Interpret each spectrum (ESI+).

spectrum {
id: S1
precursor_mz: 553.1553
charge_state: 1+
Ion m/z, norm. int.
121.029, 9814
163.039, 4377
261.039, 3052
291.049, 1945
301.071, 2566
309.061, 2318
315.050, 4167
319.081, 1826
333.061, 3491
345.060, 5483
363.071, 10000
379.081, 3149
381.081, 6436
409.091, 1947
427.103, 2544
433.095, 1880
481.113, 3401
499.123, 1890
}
Likely formula C25H28O14 ([M+H]+, ion C25H29O14+). Elutes at 3.9 min.
Peak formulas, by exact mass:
  499.123 C25H23O11+ loss of 3 H2O
  481.113 C25H21O10+ loss of H8O4
  427.103 C22H19O9+
  409.091 C22H17O8+
  381.081 C17H17O10+
  363.071 C17H15O9+
  345.060 C17H13O8+
  333.061 C16H13O8+
  319.081 C16H15O7+
  315.050 C16H11O7+
  309.061 C14H13O8+
  301.071 C16H13O6+
  291.049 C14H11O7+
  261.039 C13H9O6+
  163.039 C9H7O3+
  121.029 C7H5O2+

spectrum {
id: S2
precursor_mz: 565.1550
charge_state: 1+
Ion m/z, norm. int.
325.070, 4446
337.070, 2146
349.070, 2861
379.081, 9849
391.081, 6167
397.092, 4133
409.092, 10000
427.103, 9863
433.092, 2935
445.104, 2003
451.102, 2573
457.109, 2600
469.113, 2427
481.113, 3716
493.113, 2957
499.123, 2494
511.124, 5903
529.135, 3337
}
Level 2: Isoschaftoside | C26H28O14 | [M+H]+ | C1(O)C(c2c(O)c(C3OCC(O)C(O)C3O)c(O)c3c(=O)cc(-c4ccc(O)cc4)oc23)OC(CO)C(O)C1O Could also be Schaftoside (O=c1cc(-c2ccc(O)cc2)oc2c(C3OCC(O)C(O)C3O)c(O)c(C3OC(CO)C(O)C(O)C3O)c(O)c12). Elutes at 3.9 min.
Peak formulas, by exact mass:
  529.135 C26H25O12+ loss of 2 H2O
  511.124 C26H23O11+ loss of 3 H2O
  499.123 C25H23O11+ loss of CH6O3
  493.113 C26H21O10+ loss of H8O4
  481.113 C25H21O10+ loss of CH8O4
  469.113 C24H21O10+ loss of C2H8O4
  451.102 C24H19O9+
  433.092 C24H17O8+
  427.103 C22H19O9+
  397.092 C21H17O8+
  337.070 C19H13O6+
  325.070 C18H13O6+

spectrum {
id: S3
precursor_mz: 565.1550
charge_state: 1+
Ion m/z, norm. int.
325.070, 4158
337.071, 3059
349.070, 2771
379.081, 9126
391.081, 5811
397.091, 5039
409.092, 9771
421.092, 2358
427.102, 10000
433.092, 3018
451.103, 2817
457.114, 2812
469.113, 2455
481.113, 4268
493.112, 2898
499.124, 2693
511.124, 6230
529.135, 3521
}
C26H28O14, seen as [M+H]+. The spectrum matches Isoschaftoside, O=c1cc(-c2ccc(O)cc2)oc2c(C3OC(CO)C(O)C(O)C3O)c(O)c(C3OCC(O)C(O)C3O)c(O)c12 (MSI level 2). Could also be Schaftoside (O=c1cc(-c2ccc(O)cc2)oc2c(C3OCC(O)C(O)C3O)c(O)c(C3OC(CO)C(O)C(O)C3O)c(O)c12). Compound class: Phenylpropanoids and polyketides > Flavonoids. Elutes at 3.9 min.
Peak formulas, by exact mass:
  529.135 C26H25O12+ loss of 2 H2O
  511.124 C26H23O11+ loss of 3 H2O
  499.124 C25H23O11+ loss of CH6O3
  493.112 C26H21O10+ loss of H8O4
  481.113 C25H21O10+ loss of CH8O4
  469.113 C24H21O10+ loss of C2H8O4
  451.103 C24H19O9+
  433.092 C24H17O8+
  427.102 C22H19O9+
  421.092 C23H17O8+
  397.091 C21H17O8+
  337.071 C19H13O6+
  325.070 C18H13O6+

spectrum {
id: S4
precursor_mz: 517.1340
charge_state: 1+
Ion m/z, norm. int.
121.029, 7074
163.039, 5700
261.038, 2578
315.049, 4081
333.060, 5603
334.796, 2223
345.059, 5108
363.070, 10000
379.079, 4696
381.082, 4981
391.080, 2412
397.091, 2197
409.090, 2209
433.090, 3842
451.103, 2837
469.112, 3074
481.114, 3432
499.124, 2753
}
Ion formula C25H25O12+; adduct and structure open. Elutes at 3.9 min.
Peak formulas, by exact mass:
  499.124 C25H23O11+ loss of H2O
  481.114 C25H21O10+ loss of 2 H2O
  469.112 C24H21O10+ loss of CH4O2
  451.103 C24H19O9+ loss of CH6O3
  433.090 C24H17O8+ loss of CH8O4
  409.090 C22H17O8+
  397.091 C21H17O8+
  391.080 C22H15O7+
  381.082 C17H17O10+
  363.070 C17H15O9+
  345.059 C17H13O8+
  333.060 C16H13O8+
  315.049 C16H11O7+
  163.039 C9H7O3+
  121.029 C7H5O2+

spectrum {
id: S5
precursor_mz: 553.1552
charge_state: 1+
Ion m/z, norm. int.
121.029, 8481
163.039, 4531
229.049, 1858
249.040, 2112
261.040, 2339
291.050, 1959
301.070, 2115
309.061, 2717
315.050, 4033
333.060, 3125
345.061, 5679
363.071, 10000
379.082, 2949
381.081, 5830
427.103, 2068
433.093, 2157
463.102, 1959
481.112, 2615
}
Likely formula C25H28O14 ([M+H]+, ion C25H29O14+). Elutes at 3.9 min.
Peak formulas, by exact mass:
  481.112 C25H21O10+ loss of H8O4
  463.102 C25H19O9+ loss of H10O5
  433.093 C24H17O8+
  427.103 C22H19O9+
  381.081 C17H17O10+
  363.071 C17H15O9+
  345.061 C17H13O8+
  333.060 C16H13O8+
  315.050 C16H11O7+
  309.061 C14H13O8+
  301.070 C16H13O6+
  291.050 C14H11O7+
  261.040 C13H9O6+
  249.040 C12H9O6+
  229.049 C13H9O4+
  163.039 C9H7O3+
  121.029 C7H5O2+

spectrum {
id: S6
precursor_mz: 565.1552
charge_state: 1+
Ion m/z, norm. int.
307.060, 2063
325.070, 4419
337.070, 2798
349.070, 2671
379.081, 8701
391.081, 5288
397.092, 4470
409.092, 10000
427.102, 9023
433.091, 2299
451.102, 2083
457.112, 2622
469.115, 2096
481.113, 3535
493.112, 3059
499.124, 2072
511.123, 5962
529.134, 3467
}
Putatively Isoschaftoside (C26H28O14, [M+H]+): O=c1cc(-c2ccc(O)cc2)oc2c(C3OC(CO)C(O)C(O)C3O)c(O)c(C3OCC(O)C(O)C3O)c(O)c12. Elutes at 3.9 min.
Peak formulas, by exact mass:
  529.134 C26H25O12+ loss of 2 H2O
  511.123 C26H23O11+ loss of 3 H2O
  499.124 C25H23O11+ loss of CH6O3
  493.112 C26H21O10+ loss of H8O4
  481.113 C25H21O10+ loss of CH8O4
  469.115 C24H21O10+ loss of C2H8O4
  457.112 C23H21O10+
  451.102 C24H19O9+
  433.091 C24H17O8+
  427.102 C22H19O9+
  397.092 C21H17O8+
  337.070 C19H13O6+
  325.070 C18H13O6+
  307.060 C18H11O5+

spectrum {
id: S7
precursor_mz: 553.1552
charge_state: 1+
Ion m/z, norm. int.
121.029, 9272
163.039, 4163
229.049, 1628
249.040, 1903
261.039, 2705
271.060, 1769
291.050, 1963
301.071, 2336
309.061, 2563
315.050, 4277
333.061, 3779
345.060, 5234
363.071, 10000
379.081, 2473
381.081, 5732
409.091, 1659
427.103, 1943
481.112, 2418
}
Likely formula C25H28O14 ([M+H]+, ion C25H29O14+). Elutes at 3.9 min.
Peak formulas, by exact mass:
  481.112 C25H21O10+ loss of H8O4
  427.103 C22H19O9+
  409.091 C22H17O8+
  381.081 C17H17O10+
  363.071 C17H15O9+
  345.060 C17H13O8+
  333.061 C16H13O8+
  315.050 C16H11O7+
  309.061 C14H13O8+
  301.071 C16H13O6+
  291.050 C14H11O7+
  271.060 C15H11O5+
  261.039 C13H9O6+
  249.040 C12H9O6+
  229.049 C13H9O4+
  163.039 C9H7O3+
  121.029 C7H5O2+

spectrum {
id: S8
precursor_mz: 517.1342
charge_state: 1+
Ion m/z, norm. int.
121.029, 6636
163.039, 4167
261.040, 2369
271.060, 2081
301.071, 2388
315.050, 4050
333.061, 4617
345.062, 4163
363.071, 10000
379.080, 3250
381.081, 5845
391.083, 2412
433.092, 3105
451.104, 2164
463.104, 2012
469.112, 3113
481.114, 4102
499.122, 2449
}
Ion formula C25H25O12+; adduct and structure open. Elutes at 3.9 min.
Peak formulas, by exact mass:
  499.122 C25H23O11+ loss of H2O
  481.114 C25H21O10+ loss of 2 H2O
  469.112 C24H21O10+ loss of CH4O2
  463.104 C25H19O9+ loss of 3 H2O
  451.104 C24H19O9+ loss of CH6O3
  433.092 C24H17O8+ loss of CH8O4
  391.083 C22H15O7+
  381.081 C17H17O10+
  379.080 C21H15O7+
  363.071 C17H15O9+
  345.062 C17H13O8+
  333.061 C16H13O8+
  315.050 C16H11O7+
  301.071 C16H13O6+
  271.060 C15H11O5+
  261.040 C13H9O6+
  163.039 C9H7O3+
  121.029 C7H5O2+

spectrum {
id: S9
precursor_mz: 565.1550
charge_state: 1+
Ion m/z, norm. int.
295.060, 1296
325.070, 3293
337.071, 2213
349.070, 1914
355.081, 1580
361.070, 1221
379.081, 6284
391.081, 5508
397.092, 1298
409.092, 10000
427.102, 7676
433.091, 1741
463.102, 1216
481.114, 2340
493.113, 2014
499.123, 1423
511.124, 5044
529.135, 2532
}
Putatively Isoschaftoside (C26H28O14, [M+H]+): O=c1cc(-c2ccc(O)cc2)oc2c(C3OC(CO)C(O)C(O)C3O)c(O)c(C3OCC(O)C(O)C3O)c(O)c12 Ambiguous: Schaftoside (O=c1cc(-c2ccc(O)cc2)oc2c(C3OCC(O)C(O)C3O)c(O)c(C3OC(CO)C(O)C(O)C3O)c(O)c12) fits too. Elutes at 3.9 min.
Peak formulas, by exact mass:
  529.135 C26H25O12+ loss of 2 H2O
  511.124 C26H23O11+ loss of 3 H2O
  499.123 C25H23O11+ loss of CH6O3
  493.113 C26H21O10+ loss of H8O4
  481.114 C25H21O10+ loss of CH8O4
  463.102 C25H19O9+
  433.091 C24H17O8+
  427.102 C22H19O9+
  397.092 C21H17O8+
  355.081 C19H15O7+
  337.071 C19H13O6+
  325.070 C18H13O6+
  295.060 C17H11O5+

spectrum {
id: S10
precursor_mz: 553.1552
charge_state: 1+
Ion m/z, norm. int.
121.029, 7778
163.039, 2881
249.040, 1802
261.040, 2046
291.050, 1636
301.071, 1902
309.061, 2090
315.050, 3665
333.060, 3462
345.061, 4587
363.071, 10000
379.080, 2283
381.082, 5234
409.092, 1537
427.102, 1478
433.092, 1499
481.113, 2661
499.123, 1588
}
Likely formula C25H28O14 ([M+H]+, ion C25H29O14+). Elutes at 3.9 min.
Peak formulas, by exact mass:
  499.123 C25H23O11+ loss of 3 H2O
  481.113 C25H21O10+ loss of H8O4
  433.092 C24H17O8+
  427.102 C22H19O9+
  409.092 C22H17O8+
  381.082 C17H17O10+
  363.071 C17H15O9+
  345.061 C17H13O8+
  333.060 C16H13O8+
  315.050 C16H11O7+
  309.061 C14H13O8+
  301.071 C16H13O6+
  291.050 C14H11O7+
  261.040 C13H9O6+
  249.040 C12H9O6+
  163.039 C9H7O3+
  121.029 C7H5O2+

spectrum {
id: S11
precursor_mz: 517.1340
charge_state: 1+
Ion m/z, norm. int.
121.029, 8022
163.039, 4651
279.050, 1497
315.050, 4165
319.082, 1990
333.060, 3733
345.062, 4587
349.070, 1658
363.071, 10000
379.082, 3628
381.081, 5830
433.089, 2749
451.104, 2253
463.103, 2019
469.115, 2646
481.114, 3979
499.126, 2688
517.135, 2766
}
Ion formula C25H25O12+; adduct and structure open. Elutes at 3.9 min.
Peak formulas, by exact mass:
  517.135 C25H25O12+ precursor
  499.126 C25H23O11+ loss of H2O
  481.114 C25H21O10+ loss of 2 H2O
  469.115 C24H21O10+ loss of CH4O2
  463.103 C25H19O9+ loss of 3 H2O
  451.104 C24H19O9+ loss of CH6O3
  381.081 C17H17O10+
  379.082 C21H15O7+
  363.071 C17H15O9+
  349.070 C20H13O6+
  345.062 C17H13O8+
  333.060 C16H13O8+
  319.082 C16H15O7+
  315.050 C16H11O7+
  279.050 C13H11O7+
  163.039 C9H7O3+
  121.029 C7H5O2+

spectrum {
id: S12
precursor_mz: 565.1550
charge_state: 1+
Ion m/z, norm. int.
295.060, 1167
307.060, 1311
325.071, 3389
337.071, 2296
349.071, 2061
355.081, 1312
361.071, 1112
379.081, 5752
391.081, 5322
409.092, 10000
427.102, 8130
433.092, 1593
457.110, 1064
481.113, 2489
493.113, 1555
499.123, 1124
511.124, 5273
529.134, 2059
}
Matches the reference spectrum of Isoschaftoside. Formula C26H28O14, ion [M+H]+, structure C1(CO)OC(c2c(O)c(C3OCC(O)C(O)C3O)c(O)c3c(=O)cc(-c4ccc(O)cc4)oc23)C(O)C(O)C1O. Could also be Schaftoside (O=c1cc(-c2ccc(O)cc2)oc2c(C3OCC(O)C(O)C3O)c(O)c(C3OC(CO)C(O)C(O)C3O)c(O)c12). Class: Phenylpropanoids and polyketides > Flavonoids. Elutes at 3.9 min.
Peak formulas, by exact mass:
  529.134 C26H25O12+ loss of 2 H2O
  511.124 C26H23O11+ loss of 3 H2O
  499.123 C25H23O11+ loss of CH6O3
  493.113 C26H21O10+ loss of H8O4
  481.113 C25H21O10+ loss of CH8O4
  433.092 C24H17O8+
  427.102 C22H19O9+
  355.081 C19H15O7+
  337.071 C19H13O6+
  325.071 C18H13O6+
  307.060 C18H11O5+
  295.060 C17H11O5+

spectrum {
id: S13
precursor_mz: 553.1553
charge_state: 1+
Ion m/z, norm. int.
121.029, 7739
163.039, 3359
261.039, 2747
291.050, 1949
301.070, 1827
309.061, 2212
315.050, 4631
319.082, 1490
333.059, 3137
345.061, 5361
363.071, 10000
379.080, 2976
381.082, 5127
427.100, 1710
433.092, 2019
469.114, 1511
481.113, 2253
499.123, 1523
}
Likely formula C25H28O14 ([M+H]+, ion C25H29O14+). Elutes at 3.9 min.
Peak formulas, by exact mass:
  499.123 C25H23O11+ loss of 3 H2O
  481.113 C25H21O10+ loss of H8O4
  469.114 C24H21O10+ loss of CH8O4
  433.092 C24H17O8+
  381.082 C17H17O10+
  363.071 C17H15O9+
  345.061 C17H13O8+
  333.059 C16H13O8+
  319.082 C16H15O7+
  315.050 C16H11O7+
  309.061 C14H13O8+
  301.070 C16H13O6+
  291.050 C14H11O7+
  261.039 C13H9O6+
  163.039 C9H7O3+
  121.029 C7H5O2+

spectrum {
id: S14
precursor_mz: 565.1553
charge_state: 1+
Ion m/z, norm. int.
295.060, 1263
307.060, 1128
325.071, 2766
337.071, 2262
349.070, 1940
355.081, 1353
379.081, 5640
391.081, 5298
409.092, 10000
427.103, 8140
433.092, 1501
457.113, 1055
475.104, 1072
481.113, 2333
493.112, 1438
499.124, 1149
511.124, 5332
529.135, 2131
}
Level 2: Isoschaftoside | C26H28O14 | [M+H]+ | O=c1cc(-c2ccc(O)cc2)oc2c(C3OC(CO)C(O)C(O)C3O)c(O)c(C3OCC(O)C(O)C3O)c(O)c12 Ambiguous: Schaftoside (O=c1cc(-c2ccc(O)cc2)oc2c(C3OCC(O)C(O)C3O)c(O)c(C3OC(CO)C(O)C(O)C3O)c(O)c12) fits too. Elutes at 4.0 min.
Peak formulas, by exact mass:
  529.135 C26H25O12+ loss of 2 H2O
  511.124 C26H23O11+ loss of 3 H2O
  499.124 C25H23O11+ loss of CH6O3
  493.112 C26H21O10+ loss of H8O4
  481.113 C25H21O10+ loss of CH8O4
  475.104 C26H19O9+ loss of H10O5
  433.092 C24H17O8+
  427.103 C22H19O9+
  355.081 C19H15O7+
  337.071 C19H13O6+
  325.071 C18H13O6+
  307.060 C18H11O5+
  295.060 C17H11O5+

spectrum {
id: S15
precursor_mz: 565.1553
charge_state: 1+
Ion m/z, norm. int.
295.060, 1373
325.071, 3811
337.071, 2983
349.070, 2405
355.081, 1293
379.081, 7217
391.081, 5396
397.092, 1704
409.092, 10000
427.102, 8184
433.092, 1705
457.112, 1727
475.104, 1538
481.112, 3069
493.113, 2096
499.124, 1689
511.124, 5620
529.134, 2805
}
Putatively Isoschaftoside (C26H28O14, [M+H]+): O=c1cc(-c2ccc(O)cc2)oc2c(C3OC(CO)C(O)C(O)C3O)c(O)c(C3OCC(O)C(O)C3O)c(O)c12 Could also be Schaftoside (O=c1cc(-c2ccc(O)cc2)oc2c(C3OCC(O)C(O)C3O)c(O)c(C3OC(CO)C(O)C(O)C3O)c(O)c12). Belongs to Phenylpropanoids and polyketides > Flavonoids. Elutes at 4.0 min.
Peak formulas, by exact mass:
  529.134 C26H25O12+ loss of 2 H2O
  511.124 C26H23O11+ loss of 3 H2O
  499.124 C25H23O11+ loss of CH6O3
  493.113 C26H21O10+ loss of H8O4
  481.112 C25H21O10+ loss of CH8O4
  475.104 C26H19O9+ loss of H10O5
  457.112 C23H21O10+
  433.092 C24H17O8+
  427.102 C22H19O9+
  397.092 C21H17O8+
  355.081 C19H15O7+
  337.071 C19H13O6+
  325.071 C18H13O6+
  295.060 C17H11O5+

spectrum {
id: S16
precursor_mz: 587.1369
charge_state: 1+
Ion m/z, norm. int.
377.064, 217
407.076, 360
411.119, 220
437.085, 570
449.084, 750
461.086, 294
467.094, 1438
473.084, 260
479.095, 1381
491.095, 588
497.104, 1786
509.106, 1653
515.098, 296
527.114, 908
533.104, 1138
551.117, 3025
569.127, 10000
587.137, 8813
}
Level 3: C26H28O14 | [M+Na]+ | Schaftoside or isomer | O=c1cc(-c2ccc(O)cc2)oc2c(C3OCC(O)C(O)C3O)c(O)c(C3OC(CO)C(O)C(O)C3O)c(O)c12 The isomer Isoschaftoside (O=c1cc(-c2ccc(O)cc2)oc2c(C3OC(CO)C(O)C(O)C3O)c(O)c(C3OCC(O)C(O)C3O)c(O)c12) fits about as well. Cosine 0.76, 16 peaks. Elutes at 4.0 min.
Peak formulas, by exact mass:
  587.137 C26H28NaO14+ precursor
  569.127 C26H26NaO13+ loss of H2O
  527.114 C24H24NaO12+ loss of C2H4O2
  497.104 C23H22NaO11+ loss of C3H6O3
  467.094 C22H20NaO10+
  449.084 C22H18NaO9+
  437.085 C21H18NaO9+
  407.076 C20H16NaO8+
  377.064 C19H14NaO7+

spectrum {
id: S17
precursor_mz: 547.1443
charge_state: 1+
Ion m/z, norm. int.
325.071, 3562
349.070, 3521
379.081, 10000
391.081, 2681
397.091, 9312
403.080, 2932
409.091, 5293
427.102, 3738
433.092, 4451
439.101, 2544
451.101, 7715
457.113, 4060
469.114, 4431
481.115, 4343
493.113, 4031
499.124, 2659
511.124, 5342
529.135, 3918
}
Ion formula C26H27O13+; adduct and structure open. Class: Flavonoids. Elutes at 4.0 min.
Peak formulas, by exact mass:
  529.135 C26H25O12+ loss of H2O
  511.124 C26H23O11+ loss of 2 H2O
  499.124 C25H23O11+ loss of CH4O2
  493.113 C26H21O10+ loss of 3 H2O
  481.115 C25H21O10+ loss of CH6O3
  469.114 C24H21O10+ loss of C2H6O3
  457.113 C23H21O10+ loss of C3H6O3
  451.101 C24H19O9+ loss of C2H8O4
  439.101 C23H19O9+
  433.092 C24H17O8+
  427.102 C22H19O9+
  409.091 C22H17O8+
  403.080 C23H15O7+
  397.091 C21H17O8+
  379.081 C21H15O7+
  349.070 C20H13O6+
  325.071 C18H13O6+

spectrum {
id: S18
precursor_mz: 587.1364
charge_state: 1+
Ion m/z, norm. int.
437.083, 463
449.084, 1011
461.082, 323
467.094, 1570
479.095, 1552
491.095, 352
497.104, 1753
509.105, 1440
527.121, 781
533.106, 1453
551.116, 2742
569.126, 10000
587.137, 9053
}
Formula C26H28O14, ion [M+Na]+. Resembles Schaftoside (O=c1cc(-c2ccc(O)cc2)oc2c(C3OCC(O)C(O)C3O)c(O)c(C3OC(CO)C(O)C(O)C3O)c(O)c12) but not peak for peak; possibly an isomer. Alternative with the same formula: Isoschaftoside (O=c1cc(-c2ccc(O)cc2)oc2c(C3OC(CO)C(O)C(O)C3O)c(O)c(C3OCC(O)C(O)C3O)c(O)c12). Belongs to Flavonoids. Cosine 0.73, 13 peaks. Elutes at 4.0 min.
Peak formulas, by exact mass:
  587.137 C26H28NaO14+ precursor
  569.126 C26H26NaO13+ loss of H2O
  527.121 C26H23O12+ loss of H5NaO2
  509.105 C24H22NaO11+ loss of C2H6O3
  497.104 C23H22NaO11+ loss of C3H6O3
  479.095 C23H20NaO10+
  467.094 C22H20NaO10+
  449.084 C22H18NaO9+
  437.083 C21H18NaO9+

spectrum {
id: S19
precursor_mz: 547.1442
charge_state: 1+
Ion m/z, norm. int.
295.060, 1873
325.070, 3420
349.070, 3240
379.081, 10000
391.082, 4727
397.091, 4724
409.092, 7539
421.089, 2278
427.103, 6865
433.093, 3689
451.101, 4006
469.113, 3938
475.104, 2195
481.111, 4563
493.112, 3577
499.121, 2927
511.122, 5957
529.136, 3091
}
Ion formula C26H27O13+; adduct and structure open. Class: Flavonoids. Elutes at 4.0 min.
Peak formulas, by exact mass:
  529.136 C26H25O12+ loss of H2O
  511.122 C26H23O11+ loss of 2 H2O
  499.121 C25H23O11+ loss of CH4O2
  493.112 C26H21O10+ loss of 3 H2O
  481.111 C25H21O10+ loss of CH6O3
  475.104 C26H19O9+ loss of H8O4
  469.113 C24H21O10+ loss of C2H6O3
  451.101 C24H19O9+ loss of C2H8O4
  433.093 C24H17O8+
  427.103 C22H19O9+
  409.092 C22H17O8+
  397.091 C21H17O8+
  379.081 C21H15O7+
  349.070 C20H13O6+
  325.070 C18H13O6+
  295.060 C17H11O5+

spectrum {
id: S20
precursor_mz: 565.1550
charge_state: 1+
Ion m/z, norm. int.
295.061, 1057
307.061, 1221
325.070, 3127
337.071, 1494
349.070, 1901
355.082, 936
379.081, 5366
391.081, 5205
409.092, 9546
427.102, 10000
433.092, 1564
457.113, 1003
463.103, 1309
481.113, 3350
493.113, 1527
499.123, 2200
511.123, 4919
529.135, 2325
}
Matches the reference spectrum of Isoschaftoside. Formula C26H28O14, ion [M+H]+, structure O=c1cc(-c2ccc(O)cc2)oc2c(C3OC(CO)C(O)C(O)C3O)c(O)c(C3OCC(O)C(O)C3O)c(O)c12. Ambiguous: Schaftoside (O=c1cc(-c2ccc(O)cc2)oc2c(C3OCC(O)C(O)C3O)c(O)c(C3OC(CO)C(O)C(O)C3O)c(O)c12) fits too. Compound class: Flavonoids. Elutes at 4.0 min.
Peak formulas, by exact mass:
  529.135 C26H25O12+ loss of 2 H2O
  511.123 C26H23O11+ loss of 3 H2O
  499.123 C25H23O11+ loss of CH6O3
  493.113 C26H21O10+ loss of H8O4
  481.113 C25H21O10+ loss of CH8O4
  463.103 C25H19O9+
  433.092 C24H17O8+
  427.102 C22H19O9+
  355.082 C19H15O7+
  337.071 C19H13O6+
  325.070 C18H13O6+
  307.061 C18H11O5+
  295.061 C17H11O5+

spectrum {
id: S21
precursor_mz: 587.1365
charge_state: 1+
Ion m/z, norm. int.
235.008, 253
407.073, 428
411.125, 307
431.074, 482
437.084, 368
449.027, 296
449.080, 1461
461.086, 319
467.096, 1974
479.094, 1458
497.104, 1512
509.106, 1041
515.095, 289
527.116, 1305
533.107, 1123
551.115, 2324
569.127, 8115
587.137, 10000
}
[M+Na]+ of C26H28O14. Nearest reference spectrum Schaftoside, O=c1cc(-c2ccc(O)cc2)oc2c(C3OCC(O)C(O)C3O)c(O)c(C3OC(CO)C(O)C(O)C3O)c(O)c12; the fit is partial, so an isomer is as likely. Alternative with the same formula: Isoschaftoside (O=c1cc(-c2ccc(O)cc2)oc2c(C3OC(CO)C(O)C(O)C3O)c(O)c(C3OCC(O)C(O)C3O)c(O)c12). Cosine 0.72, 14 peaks. Elutes at 4.0 min.
Peak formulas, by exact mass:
  587.137 C26H28NaO14+ precursor
  569.127 C26H26NaO13+ loss of H2O
  527.116 C24H24NaO12+ loss of C2H4O2
  497.104 C23H22NaO11+ loss of C3H6O3
  479.094 C23H20NaO10+
  437.084 C21H18NaO9+
  407.073 C20H16NaO8+

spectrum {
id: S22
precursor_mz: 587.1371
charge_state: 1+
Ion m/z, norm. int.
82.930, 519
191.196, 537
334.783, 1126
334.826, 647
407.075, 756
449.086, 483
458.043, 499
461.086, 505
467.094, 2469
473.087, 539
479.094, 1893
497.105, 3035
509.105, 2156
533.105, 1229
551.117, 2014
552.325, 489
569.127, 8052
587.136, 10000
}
Ion formula C26H28NaO14+; adduct and structure open. Elutes at 4.1 min.
Peak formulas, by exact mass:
  587.136 C26H28NaO14+ precursor
  569.127 C26H26NaO13+ loss of H2O
  509.105 C24H22NaO11+ loss of C2H6O3
  497.105 C23H22NaO11+ loss of C3H6O3
  479.094 C23H20NaO10+
  467.094 C22H20NaO10+
  407.075 C20H16NaO8+

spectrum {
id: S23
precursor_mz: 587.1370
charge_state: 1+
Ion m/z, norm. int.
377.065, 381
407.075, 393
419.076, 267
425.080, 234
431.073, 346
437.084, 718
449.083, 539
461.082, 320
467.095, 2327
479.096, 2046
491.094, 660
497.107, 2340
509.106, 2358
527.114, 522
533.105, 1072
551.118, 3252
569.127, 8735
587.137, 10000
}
Level 3: C26H28O14 | [M+Na]+ | Schaftoside or isomer | O=c1cc(-c2ccc(O)cc2)oc2c(C3OCC(O)C(O)C3O)c(O)c(C3OC(CO)C(O)C(O)C3O)c(O)c12 Ambiguous: Isoschaftoside (O=c1cc(-c2ccc(O)cc2)oc2c(C3OC(CO)C(O)C(O)C3O)c(O)c(C3OCC(O)C(O)C3O)c(O)c12) fits too. (Flavonoids). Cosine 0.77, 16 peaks. Elutes at 4.1 min.
Peak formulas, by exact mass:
  587.137 C26H28NaO14+ precursor
  569.127 C26H26NaO13+ loss of H2O
  527.114 C24H24NaO12+ loss of C2H4O2
  467.095 C22H20NaO10+
  449.083 C22H18NaO9+
  437.084 C21H18NaO9+
  407.075 C20H16NaO8+
  377.065 C19H14NaO7+

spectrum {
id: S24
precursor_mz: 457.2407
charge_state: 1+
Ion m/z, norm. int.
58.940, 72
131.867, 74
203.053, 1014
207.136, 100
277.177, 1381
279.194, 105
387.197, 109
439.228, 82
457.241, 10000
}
Likely formula C21H38O9 ([M+Na]+, ion C21H38NaO9+). Class: Prenol lipids. Elutes at 4.1 min.
Peak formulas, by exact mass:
  457.241 C21H38NaO9+ precursor
  279.194 C15H28NaO3+
  277.177 C15H26NaO3+
  207.136 C11H20NaO2+
  203.053 C6H12NaO6+

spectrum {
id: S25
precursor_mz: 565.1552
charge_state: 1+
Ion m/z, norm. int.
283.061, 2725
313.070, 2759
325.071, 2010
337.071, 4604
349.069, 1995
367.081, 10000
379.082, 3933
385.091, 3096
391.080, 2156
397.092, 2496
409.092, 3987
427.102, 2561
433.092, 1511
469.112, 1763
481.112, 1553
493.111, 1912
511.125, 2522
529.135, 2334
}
C26H28O14, [M+H]+: Schaftoside or an isomer (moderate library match). O=c1cc(-c2ccc(O)cc2)oc2c(C3OCC(O)C(O)C3O)c(O)c(C3OC(CO)C(O)C(O)C3O)c(O)c12 Alternative with the same formula: Isoschaftoside (O=c1cc(-c2ccc(O)cc2)oc2c(C3OC(CO)C(O)C(O)C3O)c(O)c(C3OCC(O)C(O)C3O)c(O)c12). Elutes at 4.2 min.
Peak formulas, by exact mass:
  529.135 C26H25O12+ loss of 2 H2O
  511.125 C26H23O11+ loss of 3 H2O
  493.111 C26H21O10+ loss of H8O4
  481.112 C25H21O10+ loss of CH8O4
  469.112 C24H21O10+ loss of C2H8O4
  433.092 C24H17O8+
  427.102 C22H19O9+
  397.092 C21H17O8+
  367.081 C20H15O7+
  337.071 C19H13O6+
  325.071 C18H13O6+

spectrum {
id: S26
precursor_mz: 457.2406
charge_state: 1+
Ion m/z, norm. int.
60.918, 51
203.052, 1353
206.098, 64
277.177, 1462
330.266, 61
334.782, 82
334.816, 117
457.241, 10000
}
Ion formula C21H38NaO9+; adduct and structure open. Elutes at 4.2 min.
Peak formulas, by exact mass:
  457.241 C21H38NaO9+ precursor
  277.177 C15H26NaO3+
  203.052 C6H12NaO6+

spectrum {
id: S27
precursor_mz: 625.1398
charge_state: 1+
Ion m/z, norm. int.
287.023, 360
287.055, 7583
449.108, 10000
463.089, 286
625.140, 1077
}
Likely formula C27H28O17 ([M+H]+, ion C27H29O17+). Class: Flavonoids. Elutes at 4.2 min.
Chance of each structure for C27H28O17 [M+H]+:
  0.12 Luteolin 4'-glucoside 7-galacturonide, O=C(O)C1OC(Oc2cc(O)c3c(=O)cc(-c4ccc(OC5OC(CO)C(O)C(O)C5O)c(O)c4)oc3c2)C(O)C(O)C1O
  0.04 O=C(O)C1OC(OC2C(Oc3cc(O)c4c(=O)cc(-c5ccc(O)c(O)c5)oc4c3)OC(CO)C(O)C2O)C(O)C(O)C1O
  0.84 not listed
Peak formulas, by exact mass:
  625.140 C27H29O17+ precursor
  449.108 C21H21O11+
  287.055 C15H11O6+

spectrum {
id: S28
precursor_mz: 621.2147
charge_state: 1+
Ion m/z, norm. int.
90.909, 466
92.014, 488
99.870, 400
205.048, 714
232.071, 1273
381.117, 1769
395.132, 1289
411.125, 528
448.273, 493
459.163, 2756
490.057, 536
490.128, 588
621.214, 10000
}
Likely formula C28H38O14 ([M+Na]+, ion C28H38NaO14+). Class: Lignan glycosides. Elutes at 4.3 min.
Chance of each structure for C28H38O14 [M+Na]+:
  0.44 COc1cc(C=CCO)cc(OC)c1OC(CO)C(O)c1cc(OC)c(OC2OC(CO)C(O)C(O)C2O)c(OC)c1
  0.04 COc1cc(C(O)C(COC2OC(CO)C(O)C(O)C2O)Oc2c(OC)cc(CC=CO)cc2OC)cc(OC)c1O
  0.04 COc1cc(OC(CO)C(O)c2cc(OC)c(OC3OC(CO)C(O)C(O)C3O)c(OC)c2)c(OC)cc1C=CCO
  0.48 not listed
Peak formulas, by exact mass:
  621.214 C28H38NaO14+ precursor
  490.128 C18H27NaO14+•
  459.163 C22H28NaO9+
  411.125 C17H24NaO10+
  232.071 C11H13NaO4+•
  205.048 C9H10NaO4+

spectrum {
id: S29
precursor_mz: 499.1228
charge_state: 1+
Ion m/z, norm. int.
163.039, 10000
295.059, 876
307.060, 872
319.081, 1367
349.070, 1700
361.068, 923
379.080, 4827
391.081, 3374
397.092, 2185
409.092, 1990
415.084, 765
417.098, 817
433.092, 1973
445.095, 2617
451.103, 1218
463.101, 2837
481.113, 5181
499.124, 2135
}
Ion formula C25H23O11+; adduct and structure open. Elutes at 4.3 min.
Peak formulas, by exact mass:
  499.124 C25H23O11+ precursor
  481.113 C25H21O10+ loss of H2O
  463.101 C25H19O9+ loss of 2 H2O
  451.103 C24H19O9+ loss of CH4O2
  433.092 C24H17O8+ loss of CH6O3
  417.098 C24H17O7+ loss of CH6O4
  415.084 C24H15O7+ loss of CH8O4
  409.092 C22H17O8+ loss of C3H6O3
  397.092 C21H17O8+
  391.081 C22H15O7+
  379.080 C21H15O7+
  349.070 C20H13O6+
  319.081 C16H15O7+
  307.060 C18H11O5+
  295.059 C17H11O5+
  163.039 C9H7O3+

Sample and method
Sample origin: Chrysanthemum
Instrument: Orbitrap Fusion
This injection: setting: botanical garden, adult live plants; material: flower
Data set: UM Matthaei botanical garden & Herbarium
